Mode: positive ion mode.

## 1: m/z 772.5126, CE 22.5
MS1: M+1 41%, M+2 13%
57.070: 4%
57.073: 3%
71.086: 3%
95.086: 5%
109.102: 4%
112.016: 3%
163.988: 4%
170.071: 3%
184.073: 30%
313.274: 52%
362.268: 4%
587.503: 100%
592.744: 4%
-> Lipid: PS 35:3 (C41H74NO10P, [M+H]+). It comes off at 7.3 min.
Annotated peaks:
587.503: C38H67O4+
362.268: C22H36NO3+
313.274: C19H37O3+
95.086: C7H11+
57.070: C4H9+

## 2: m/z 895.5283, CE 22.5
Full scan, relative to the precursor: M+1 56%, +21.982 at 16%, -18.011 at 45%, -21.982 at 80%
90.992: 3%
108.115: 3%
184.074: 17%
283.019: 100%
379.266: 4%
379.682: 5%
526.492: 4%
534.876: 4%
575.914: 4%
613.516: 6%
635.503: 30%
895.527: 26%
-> Likely formula C46H81O13P ([M+Na]+, ion C46H81NaO13P+). Class: Glycerophospholipids. It comes off at 7.2 min.
Annotated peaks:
895.527: precursor
283.019: C6H13NaO9P+
184.074: C9H12O4+•

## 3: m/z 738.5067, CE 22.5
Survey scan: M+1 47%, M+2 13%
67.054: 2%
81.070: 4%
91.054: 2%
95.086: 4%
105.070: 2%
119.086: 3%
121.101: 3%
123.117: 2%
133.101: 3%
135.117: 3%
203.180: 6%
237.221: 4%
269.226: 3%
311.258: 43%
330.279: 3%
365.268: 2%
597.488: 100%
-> Level 3: PE 36:5 | C41H72NO8P | [M+H]+. It comes off at 7.2 min.
Annotated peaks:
597.488: C39H65O4+
311.258: C19H35O3+
237.221: C16H29O+
203.180: C15H23+
81.070: C6H9+

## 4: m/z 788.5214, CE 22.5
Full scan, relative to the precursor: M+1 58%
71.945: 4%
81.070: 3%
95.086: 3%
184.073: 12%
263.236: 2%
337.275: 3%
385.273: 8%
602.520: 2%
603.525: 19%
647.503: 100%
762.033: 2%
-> Ion formula C45H75NO8P+; adduct and structure open. Class: Glycerophospholipids. It comes off at 7.3 min.
Annotated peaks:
647.503: C43H67O4+
184.073: C5H15NO4P+

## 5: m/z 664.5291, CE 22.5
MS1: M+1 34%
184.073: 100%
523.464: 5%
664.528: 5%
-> [M+H]+ of PC O-28:0, C36H74NO7P (rule-based lipid annotation). It comes off at 7.2 min.
Annotated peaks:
664.528: precursor
184.073: C5H15NO4P+

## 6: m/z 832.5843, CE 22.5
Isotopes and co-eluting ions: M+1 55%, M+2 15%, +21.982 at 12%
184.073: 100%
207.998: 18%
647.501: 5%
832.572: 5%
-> [M+H]+ of PC 40:7, C48H82NO8P (rule-based lipid annotation). It comes off at 7.2 min.
Annotated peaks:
184.073: C5H15NO4P+

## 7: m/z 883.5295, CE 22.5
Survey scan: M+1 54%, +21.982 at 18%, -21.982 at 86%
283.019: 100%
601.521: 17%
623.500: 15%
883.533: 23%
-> Likely formula C45H81O13P ([M+Na]+, ion C45H81NaO13P+). It comes off at 7.3 min.
Annotated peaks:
883.533: precursor
601.521: C39H69O4+
283.019: C6H13NaO9P+

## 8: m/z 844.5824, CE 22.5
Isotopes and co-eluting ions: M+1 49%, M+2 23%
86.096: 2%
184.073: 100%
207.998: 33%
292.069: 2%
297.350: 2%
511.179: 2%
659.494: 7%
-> Formula only (level 4): ion C49H83NO8P+; adduct uncertain. It comes off at 7.3 min.
Annotated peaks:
184.073: C5H15NO4P+

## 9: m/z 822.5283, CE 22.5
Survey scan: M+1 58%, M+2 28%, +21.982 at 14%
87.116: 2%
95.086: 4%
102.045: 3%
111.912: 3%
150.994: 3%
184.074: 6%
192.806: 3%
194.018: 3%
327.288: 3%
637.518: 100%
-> Fragments are those of a phosphatidylserine. Mass fits PS 39:6, C45H76NO10P, as [M+H]+. Sum composition; the individual chains are not resolved. It comes off at 7.3 min.
Annotated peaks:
95.086: C7H11+

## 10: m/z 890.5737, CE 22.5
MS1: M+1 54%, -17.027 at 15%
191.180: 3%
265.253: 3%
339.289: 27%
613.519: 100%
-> Fragments are those of a phosphatidylinositol. Mass fits PI 37:4, C46H81O13P, as [M+NH4]+. It comes off at 7.2 min.
Annotated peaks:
613.519: C40H69O4+
339.289: C21H39O3+

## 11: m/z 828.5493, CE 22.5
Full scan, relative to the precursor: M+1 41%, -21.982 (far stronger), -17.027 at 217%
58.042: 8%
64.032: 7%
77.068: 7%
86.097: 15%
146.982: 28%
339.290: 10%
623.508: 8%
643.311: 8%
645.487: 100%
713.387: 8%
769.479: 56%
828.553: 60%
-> Likely formula C46H80NO8P ([M+Na]+, ion C46H80NNaO8P+). Class: Glycerophospholipids. It comes off at 7.3 min.
Annotated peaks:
828.553: precursor
769.479: C43H71NaO8P+ (loss of C3H9N)
339.290: C21H39O3+
146.982: C2H5NaO4P+
86.097: C5H12N+

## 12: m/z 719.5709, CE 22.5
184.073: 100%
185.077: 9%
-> Likely formula C39H79N2O7P ([M+H]+, ion C39H80N2O7P+). It comes off at 7.2 min.
Annotated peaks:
184.073: C5H15NO4P+

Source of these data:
Organism or sample type: Homo sapiens
MS platform: Thermo Q Exactive Orbitrap
Study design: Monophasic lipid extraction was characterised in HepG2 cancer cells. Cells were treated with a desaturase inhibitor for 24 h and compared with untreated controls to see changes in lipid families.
Run details: material: HepG2 cells; method: Reversed phase; Acquity CSH C18 (100 x 2.1mm, 1.7um); time: 24 h; treatment: untreated control; strain: HepG2
Title: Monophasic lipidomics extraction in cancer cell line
